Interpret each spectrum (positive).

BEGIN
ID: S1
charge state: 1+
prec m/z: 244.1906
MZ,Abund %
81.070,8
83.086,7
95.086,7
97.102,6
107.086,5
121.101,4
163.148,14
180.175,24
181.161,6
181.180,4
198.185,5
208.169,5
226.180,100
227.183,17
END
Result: Ion C13H26NO3+, likely [M+H]+ of C13H25NO3; structure open. Likely class: Fatty Acyls. It comes off at 226 s.
Chance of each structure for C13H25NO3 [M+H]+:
13-amino-13-oxotridecanoic acid, NC(=O)CCCCCCCCCCCC(=O)O (in silico) 21%
none of these 79%
Annotated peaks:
81.070 C6H9+ (C7H17NO3 lost)
83.086 C6H11+ (C7H15NO3 lost)
95.086 C7H11+ (C6H15NO3 lost)
97.102 C7H13+ (C6H13NO3 lost)
107.086 C8H11+ (C5H15NO3 lost)
121.101 C9H13+ (C4H13NO3 lost)
163.148 C12H19+ (CH7NO3 lost)
180.175 C12H22N+ (CH2O2 + H2O lost)
198.185 C12H24NO+ (CH2O2 lost)
208.169 C13H22NO+ (2 H2O lost)
226.180 C13H24NO2+ (H2O lost)

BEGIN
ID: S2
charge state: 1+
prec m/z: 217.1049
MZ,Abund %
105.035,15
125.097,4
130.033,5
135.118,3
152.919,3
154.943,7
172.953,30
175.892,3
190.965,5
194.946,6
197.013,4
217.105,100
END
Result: Unassigned. It comes off at 231 s.

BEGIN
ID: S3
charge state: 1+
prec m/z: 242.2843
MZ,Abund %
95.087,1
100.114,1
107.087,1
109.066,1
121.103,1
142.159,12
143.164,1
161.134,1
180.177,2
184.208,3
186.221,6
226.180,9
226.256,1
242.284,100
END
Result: Best structure, with high confidence: Tetrabutylammonium, CCCC[N+](CCCC)(CCCC)CCCC (C16H36N, [M]+). Likely class: Organonitrogen compounds. It comes off at 236 s.
Chance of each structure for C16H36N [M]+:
Tetrabutylammonium, CCCC[N+](CCCC)(CCCC)CCCC 91%
none of these 9%
Annotated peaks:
142.159 C9H20N+ (C7H16 lost)
186.221 C12H28N+ (C4H8 lost)
242.284 C16H36N+ (precursor)

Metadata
Listed for the study as a whole: Homo sapiens, environmental samples
MS platform: Orbitrap (Q-Exactive)
Preparation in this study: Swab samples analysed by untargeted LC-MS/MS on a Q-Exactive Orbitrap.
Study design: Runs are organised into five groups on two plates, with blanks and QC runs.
Material: swab
MassIVE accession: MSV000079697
